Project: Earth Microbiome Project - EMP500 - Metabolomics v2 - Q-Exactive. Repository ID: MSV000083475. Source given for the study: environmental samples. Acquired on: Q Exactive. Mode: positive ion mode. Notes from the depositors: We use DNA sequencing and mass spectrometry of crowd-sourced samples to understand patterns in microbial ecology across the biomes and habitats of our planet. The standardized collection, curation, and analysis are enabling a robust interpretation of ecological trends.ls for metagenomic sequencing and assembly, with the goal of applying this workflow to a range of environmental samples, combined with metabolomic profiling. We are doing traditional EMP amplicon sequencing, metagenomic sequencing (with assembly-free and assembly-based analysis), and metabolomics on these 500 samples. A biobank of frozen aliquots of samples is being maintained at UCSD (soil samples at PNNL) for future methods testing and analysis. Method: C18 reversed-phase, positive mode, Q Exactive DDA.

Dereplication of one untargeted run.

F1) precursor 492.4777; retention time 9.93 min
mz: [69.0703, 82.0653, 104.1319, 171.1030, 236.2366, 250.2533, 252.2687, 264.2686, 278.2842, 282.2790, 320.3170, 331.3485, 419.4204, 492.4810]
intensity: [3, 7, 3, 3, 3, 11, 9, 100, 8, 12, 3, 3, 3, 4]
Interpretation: Level 3: Cer 18:1;O2/14:0 | C32H63NO3 | [M+H-H2O]+.
Annotated peaks: 82.0653 = C5H8N+ | 250.2533 = C17H32N+ | 252.2687 = C17H34N+ | 264.2686 = C18H34N+ | 278.2842 = C19H36N+ | 282.2790 = C18H36NO+ | 492.4810 = precursor

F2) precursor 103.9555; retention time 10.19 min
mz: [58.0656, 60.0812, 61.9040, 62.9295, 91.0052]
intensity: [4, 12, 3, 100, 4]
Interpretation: No annotation.

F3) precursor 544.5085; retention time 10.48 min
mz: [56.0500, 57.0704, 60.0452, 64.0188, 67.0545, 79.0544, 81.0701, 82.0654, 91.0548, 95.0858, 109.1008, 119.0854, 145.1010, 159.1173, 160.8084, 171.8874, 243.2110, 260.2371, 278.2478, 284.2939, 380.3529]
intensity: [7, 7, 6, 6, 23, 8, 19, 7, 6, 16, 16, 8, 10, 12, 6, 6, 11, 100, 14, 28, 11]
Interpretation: Ion formula C36H66NO2+; adduct and structure open.
Annotated peaks: 56.0500 = C3H6N+ | 57.0704 = C4H9+ | 60.0452 = C2H6NO+ | 64.0188 = C4H2N+ | 67.0545 = C5H7+ | 79.0544 = C6H7+ | 81.0701 = C6H9+ | 82.0654 = C5H8N+ | 91.0548 = C7H7+ | 95.0858 = C7H11+ | 109.1008 = C8H13+ | 119.0854 = C9H11+ | 145.1010 = C11H13+ | 159.1173 = C12H15+ | 243.2110 = C18H27+ | 260.2371 = C18H30N+ | 278.2478 = C18H32NO+ | 284.2939 = C18H38NO+ | 380.3529 = C24H46NO2+

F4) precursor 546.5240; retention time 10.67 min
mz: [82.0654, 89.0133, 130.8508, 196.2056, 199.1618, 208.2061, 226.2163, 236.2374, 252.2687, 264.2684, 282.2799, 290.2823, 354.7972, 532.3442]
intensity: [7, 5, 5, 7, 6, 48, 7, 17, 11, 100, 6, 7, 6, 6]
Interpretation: Level 3: Cer 36:2;O2 | C36H69NO3 | [M+H-H2O]+. Sum composition; the individual chains are not resolved.
Annotated peaks: 82.0654 = C5H8N+ | 196.2056 = C13H26N+ | 208.2061 = C14H26N+ | 226.2163 = C14H28NO+ | 236.2374 = C16H30N+ | 252.2687 = C17H34N+ | 264.2684 = C18H34N+ | 282.2799 = C18H36NO+
